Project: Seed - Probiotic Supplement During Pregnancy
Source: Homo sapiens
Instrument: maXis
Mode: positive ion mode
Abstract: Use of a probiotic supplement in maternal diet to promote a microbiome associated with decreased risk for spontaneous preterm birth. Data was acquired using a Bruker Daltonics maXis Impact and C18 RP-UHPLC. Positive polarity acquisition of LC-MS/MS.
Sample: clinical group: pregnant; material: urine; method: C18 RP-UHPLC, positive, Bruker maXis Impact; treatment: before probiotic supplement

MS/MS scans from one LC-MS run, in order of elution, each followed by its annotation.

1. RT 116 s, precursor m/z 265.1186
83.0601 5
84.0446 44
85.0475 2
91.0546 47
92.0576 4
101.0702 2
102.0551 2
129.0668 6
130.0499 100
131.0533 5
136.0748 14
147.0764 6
Fragments: 130.0499 C5H8NO3+, 91.0546 C7H7+, 84.0446 C4H6NO+. Phenylacetylglutamine, C13H16N2O4, [M+H]+, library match (level 2). SMILES NC(=O)CCC(NC(=O)Cc1ccccc1)C(=O)O Isomers are not excluded.

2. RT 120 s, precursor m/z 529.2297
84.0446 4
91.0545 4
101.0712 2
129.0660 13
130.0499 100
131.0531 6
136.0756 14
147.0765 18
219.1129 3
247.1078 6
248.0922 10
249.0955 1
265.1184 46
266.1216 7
Main product ions: 265.1184 C13H17N2O4+, 147.0765 C5H11N2O3+, 130.0499 C5H8NO3+. The ion is C26H33N4O8+. Confidence 1.00.
Possible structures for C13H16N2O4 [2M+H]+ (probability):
- 30% Phenylacetylglutamine, NC(=O)CCC(NC(=O)Cc1ccccc1)C(=O)O
- 70% something else

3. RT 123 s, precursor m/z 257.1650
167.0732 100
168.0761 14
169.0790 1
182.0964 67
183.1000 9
Ion C16H21N2O+, likely [M+H]+ of C16H20N2O; structure open. Confidence 0.99.
Possible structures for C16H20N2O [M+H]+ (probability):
- 24% N-methyl-2-(1-phenyl-1-pyridin-2-ylethoxy)ethanamine, CNCCOC(C)(c1ccccc1)c1ccccn1
- 76% something else

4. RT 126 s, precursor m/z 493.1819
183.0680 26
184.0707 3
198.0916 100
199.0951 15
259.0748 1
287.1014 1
Unknown.

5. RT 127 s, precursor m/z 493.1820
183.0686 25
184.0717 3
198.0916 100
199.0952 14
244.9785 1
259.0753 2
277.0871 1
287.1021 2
Unassigned.

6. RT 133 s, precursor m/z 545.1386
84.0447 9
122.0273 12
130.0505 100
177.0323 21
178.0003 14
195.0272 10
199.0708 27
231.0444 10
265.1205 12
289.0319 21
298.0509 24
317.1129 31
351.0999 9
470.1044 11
Assigned ions: 199.0708 C8H11N2O4+, 130.0505 C5H8NO3+. Ion C21H29N4O9S2+, likely [M+H]+ of C21H28N4O9S2; structure open. Class: Carboxylic acids and derivatives. Confidence 0.97.
Possible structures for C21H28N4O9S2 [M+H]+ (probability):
- 20% NC(CSSCC(NC(=O)CCC(NC(=O)Cc1ccccc1)C(=O)O)C(=O)NCC(=O)O)C(=O)O (in silico)
- 80% something else

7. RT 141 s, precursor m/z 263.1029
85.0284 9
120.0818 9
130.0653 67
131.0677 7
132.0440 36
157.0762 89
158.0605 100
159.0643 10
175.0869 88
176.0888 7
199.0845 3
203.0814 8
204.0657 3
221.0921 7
Main product ions: 158.0605 C10H8NO+, 157.0762 C10H9N2+. Level 3: related to the [M+H]+ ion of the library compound, CC(=O)NC(Cc1c[nH]c2ccccc(=O)c12)C(=O)O, with -C (-12.0000 Da). Formula C13H14N2O4, [M+H]+. Treat the relationship as a lead only.

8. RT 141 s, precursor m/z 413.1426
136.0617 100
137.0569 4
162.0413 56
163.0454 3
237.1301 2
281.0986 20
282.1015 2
Main product ions: 162.0413 C6H4N5O+, 136.0617 C5H6N5+. [M+H]+, C15H20N6O8, CC(O)C(NC(=O)Nc1ncnc2c1ncn2C1OC(CO)C(O)C1O)C(=O)O, N6-Threonylcarbamoyladenosine [level 2]

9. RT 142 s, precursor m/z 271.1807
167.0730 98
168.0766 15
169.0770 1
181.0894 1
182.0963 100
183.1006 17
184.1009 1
Doxylamine, C17H22N2O, [M+H]+, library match (level 2). SMILES CN(C)CCOC(C)(c1ccccc1)c1ccccn1 No standard was run, so an isomer is possible.

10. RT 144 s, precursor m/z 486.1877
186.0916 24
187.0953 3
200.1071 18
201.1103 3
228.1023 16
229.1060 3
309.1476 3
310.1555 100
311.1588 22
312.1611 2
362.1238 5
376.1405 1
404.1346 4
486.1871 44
Ion C24H28N3O8+, likely [M+H]+ of C24H27N3O8; structure open. Confidence 0.91.
Possible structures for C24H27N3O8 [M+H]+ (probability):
- 57% Cc1nccn1CC1CCc2c(c3cccc(OC4OC(C(=O)O)C(O)C(O)C4O)c3n2C)C1=O
- 43% something else

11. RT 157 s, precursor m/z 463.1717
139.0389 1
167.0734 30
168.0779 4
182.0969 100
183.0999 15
Not annotated.

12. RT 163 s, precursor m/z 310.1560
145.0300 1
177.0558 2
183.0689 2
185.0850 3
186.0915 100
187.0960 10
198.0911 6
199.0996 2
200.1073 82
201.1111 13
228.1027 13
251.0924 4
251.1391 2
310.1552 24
Fragment formulas: 228.1027 C14H14NO2+, 200.1073 C13H14NO+, 198.0911 C13H12NO+, 186.0915 C12H12NO+. Ion C18H20N3O2+, likely [M+H]+ of C18H19N3O2; structure open. Class: Indoles and derivatives. Confidence 0.92.
Possible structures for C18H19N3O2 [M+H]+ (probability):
- 27% Cc1nccn1CC1CCc2c(c3cccc(O)c3n2C)C1=O
- 13% Cc1nccn1CC1CCc2c(c3ccc(O)cc3n2C)C1=O
- 10% Cc1nccn1CC1CCc2c(c3cc(O)ccc3n2C)C1=O
- 50% something else

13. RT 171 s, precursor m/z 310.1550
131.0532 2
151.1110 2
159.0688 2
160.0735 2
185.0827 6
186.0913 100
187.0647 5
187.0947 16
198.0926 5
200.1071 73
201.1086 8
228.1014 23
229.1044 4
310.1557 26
Main product ions: 228.1014 C14H14NO2+, 200.1071 C13H14NO+, 186.0913 C12H12NO+. Ion C18H20N3O2+, likely [M+H]+ of C18H19N3O2; structure open. Class: Indoles and derivatives. Confidence 0.92.
Possible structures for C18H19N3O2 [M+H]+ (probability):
- 27% Cc1nccn1CC1CCc2c(c3cccc(O)c3n2C)C1=O
- 13% Cc1nccn1CC1CCc2c(c3ccc(O)cc3n2C)C1=O
- 10% Cc1nccn1CC1CCc2c(c3cc(O)ccc3n2C)C1=O
- 50% something else

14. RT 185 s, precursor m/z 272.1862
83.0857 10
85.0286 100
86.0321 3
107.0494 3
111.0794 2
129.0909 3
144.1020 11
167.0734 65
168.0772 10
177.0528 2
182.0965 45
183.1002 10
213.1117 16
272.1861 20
Level 3: CAR 7:1 | C14H25NO4 | [M+H]+. Double-bond position and branching are not determined.

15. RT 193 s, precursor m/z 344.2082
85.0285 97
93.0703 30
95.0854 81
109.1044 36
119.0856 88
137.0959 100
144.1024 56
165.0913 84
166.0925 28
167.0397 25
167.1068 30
Assigned ions: 165.0913 C10H13O2+, 144.1024 C7H14NO2+, 137.0959 C9H13O+, 119.0856 C9H11+, 95.0854 C7H11+, 85.0285 C4H5O2+. [M+H]+ of CAR 10:2;O2, C17H29NO6 (rule-based lipid annotation).

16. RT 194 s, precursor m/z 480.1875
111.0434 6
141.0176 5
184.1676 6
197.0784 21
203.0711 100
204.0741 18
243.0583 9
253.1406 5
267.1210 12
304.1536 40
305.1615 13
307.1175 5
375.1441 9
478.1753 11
Unknown.

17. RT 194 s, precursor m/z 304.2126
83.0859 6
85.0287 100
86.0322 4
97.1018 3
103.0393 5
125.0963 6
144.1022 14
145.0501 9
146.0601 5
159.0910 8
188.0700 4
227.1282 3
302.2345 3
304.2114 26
Fragments: 146.0601 C9H8NO+, 145.0501 C6H9O4+, 144.1022 C7H14NO2+, 125.0963 C8H13O+, 85.0287 C4H5O2+, 83.0859 C6H11+. Level 3: CAR 8:0;O | C15H29NO5 | [M+H]+. The places of the oxygens and of any double bond are not determined.

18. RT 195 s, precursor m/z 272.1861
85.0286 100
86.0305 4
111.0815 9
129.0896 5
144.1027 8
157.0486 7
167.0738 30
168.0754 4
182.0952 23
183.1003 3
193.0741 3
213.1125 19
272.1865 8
Fragments are those of a acylcarnitine. Mass fits CAR 7:1, C14H25NO4, as [M+H]+.

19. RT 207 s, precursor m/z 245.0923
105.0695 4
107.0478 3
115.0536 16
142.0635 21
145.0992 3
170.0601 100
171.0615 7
Main product ions: 170.0601 C11H8NO+, 115.0536 C9H7+. Ion C13H13N2O3+, likely [M+H]+ of C13H12N2O3; structure open. Class: Carboxylic acids and derivatives. Confidence 1.00.
Possible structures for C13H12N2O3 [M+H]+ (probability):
- 30% Indolyl-3-acryloylglycine, O=C(O)CNC(=O)C=Cc1c[nH]c2ccccc12
- 18% 2-[3-(1H-indol-2-yl)prop-2-enoylamino]acetic acid, O=C(O)CNC(=O)C=Cc1cc2ccccc2[nH]1
- 52% something else

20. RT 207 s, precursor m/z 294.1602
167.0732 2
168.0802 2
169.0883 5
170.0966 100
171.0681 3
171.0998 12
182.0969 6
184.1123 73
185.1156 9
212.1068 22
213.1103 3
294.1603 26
Main product ions: 212.1068 C14H14NO+, 184.1123 C13H14N+, 182.0969 C13H12N+, 170.0966 C12H12N+. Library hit: ondansetron; C18H19N3O; [M+H]+; Cc1nccn1CC1CCc2c(c3ccccc3n2C)C1=O.

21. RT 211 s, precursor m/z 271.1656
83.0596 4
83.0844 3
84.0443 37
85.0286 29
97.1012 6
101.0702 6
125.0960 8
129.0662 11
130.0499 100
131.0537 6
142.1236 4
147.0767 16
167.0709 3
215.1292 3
Fragment formulas: 147.0767 C5H11N2O3+, 130.0499 C5H8NO3+, 129.0662 C5H9N2O2+, 125.0960 C8H13O+, 85.0286 C4H5O2+, 84.0443 C4H6NO+. Ion C13H23N2O4+, likely [M+H]+ of C13H22N2O4; structure open. Class: Carboxylic acids and derivatives. Confidence 0.94.

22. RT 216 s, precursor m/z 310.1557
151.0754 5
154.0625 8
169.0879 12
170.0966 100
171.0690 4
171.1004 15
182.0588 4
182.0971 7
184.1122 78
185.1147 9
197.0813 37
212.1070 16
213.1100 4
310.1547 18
Fragments: 212.1070 C14H14NO+, 184.1122 C13H14N+, 170.0966 C12H12N+. Ion C18H20N3O2+, likely [M+H]+ of C18H19N3O2; structure open. Confidence 0.97.
Possible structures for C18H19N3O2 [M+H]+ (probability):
- 15% Cn1c2c(c3ccccc31)C(=O)C(Cn1ccnc1CO)CC2 (in silico)
- 10% Cc1n(CC2CCc3c(c4ccccc4n3C)C2=O)cc[n+]1[O-]
- 6% CC1=NC=C[N+]1([O-])CC1CCc2c(c3ccccc3n2C)C1=O
- 69% something else

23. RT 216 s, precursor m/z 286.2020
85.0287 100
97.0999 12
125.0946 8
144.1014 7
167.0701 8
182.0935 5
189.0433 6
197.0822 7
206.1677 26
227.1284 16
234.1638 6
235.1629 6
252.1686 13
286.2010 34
Main product ions: 227.1284 C12H19O4+, 85.0287 C4H5O2+. Level 3: CAR 8:1 | C15H27NO4 | [M+H]+. The chain is known only by its carbons and double bonds.

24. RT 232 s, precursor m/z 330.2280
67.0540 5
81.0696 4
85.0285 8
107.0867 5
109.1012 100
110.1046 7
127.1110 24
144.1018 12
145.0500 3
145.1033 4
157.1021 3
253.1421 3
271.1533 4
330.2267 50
Fragment formulas: 271.1533 C14H23O5+, 144.1018 C7H14NO2+, 127.1110 C8H15O+, 109.1012 C8H13+, 85.0285 C4H5O2+, 67.0540 C5H7+. The ion is C17H32NO5+. Confidence 0.91.

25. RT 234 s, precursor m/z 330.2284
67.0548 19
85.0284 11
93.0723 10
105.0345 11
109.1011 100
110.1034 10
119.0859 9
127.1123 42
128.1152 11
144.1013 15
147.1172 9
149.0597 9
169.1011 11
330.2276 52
Fragments: 144.1013 C7H14NO2+, 127.1123 C8H15O+, 109.1011 C8H13+, 67.0548 C5H7+. The ion is C17H32NO5+. Confidence 0.91.

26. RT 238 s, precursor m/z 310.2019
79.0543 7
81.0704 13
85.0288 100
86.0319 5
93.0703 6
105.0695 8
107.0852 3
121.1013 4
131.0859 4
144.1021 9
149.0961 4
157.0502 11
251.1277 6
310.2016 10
Peaks explained: 157.0502 C7H9O4+, 85.0288 C4H5O2+, 81.0704 C6H9+. CAR 10:3, C17H27NO4, [M+H]+; acylcarnitine by its class-specific fragments. Double-bond position and branching are not determined.

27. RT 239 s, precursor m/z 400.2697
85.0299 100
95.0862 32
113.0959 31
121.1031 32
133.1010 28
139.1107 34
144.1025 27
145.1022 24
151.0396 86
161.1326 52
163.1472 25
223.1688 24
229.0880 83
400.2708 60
Fragments: 161.1326 C12H17+, 151.0396 C8H7O3+, 113.0959 C7H13O+, 95.0862 C7H11+. Level 3: CAR 14:2;O2 | C21H37NO6 | [M+H]+.

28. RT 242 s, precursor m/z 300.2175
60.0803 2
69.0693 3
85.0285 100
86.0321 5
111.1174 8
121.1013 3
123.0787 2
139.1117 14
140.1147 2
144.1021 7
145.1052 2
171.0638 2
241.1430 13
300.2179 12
Peaks explained: 241.1430 C13H21O4+, 144.1021 C7H14NO2+, 139.1117 C9H15O+, 111.1174 C8H15+, 85.0285 C4H5O2+. [M+H]+ of CAR 9:1, C16H29NO4 (rule-based lipid annotation). The chain is known only by its carbons and double bonds.

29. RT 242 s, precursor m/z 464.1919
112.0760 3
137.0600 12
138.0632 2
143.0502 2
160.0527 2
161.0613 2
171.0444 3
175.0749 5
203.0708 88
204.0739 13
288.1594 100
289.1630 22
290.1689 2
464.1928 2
Peaks explained: 288.1594 C17H22NO3+, 203.0708 C12H11O3+, 175.0749 C11H11O2+, 137.0600 C8H9O2+. Ion C23H30NO9+, likely [M+H]+ of C23H29NO9; structure open. Confidence 0.97.
Possible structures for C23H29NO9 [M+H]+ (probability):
- 21% COc1cc(C=CC=CC(=O)N2CCCCC2)ccc1OC1OC(C(=O)O)C(O)C(O)C1O (in silico)
- 3% COc1ccc(C=CC=CC(=O)N2CCCCC2)cc1OC1OC(C(=O)O)C(O)C(O)C1O (in silico)
- 76% something else

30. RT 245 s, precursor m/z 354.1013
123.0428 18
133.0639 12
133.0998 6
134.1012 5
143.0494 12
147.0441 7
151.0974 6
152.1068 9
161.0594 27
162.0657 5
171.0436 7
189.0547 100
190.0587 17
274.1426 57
Peaks explained: 189.0547 C11H9O3+, 161.0594 C10H9O2+. The ion is C16H20NO6S+. Confidence 1.00.
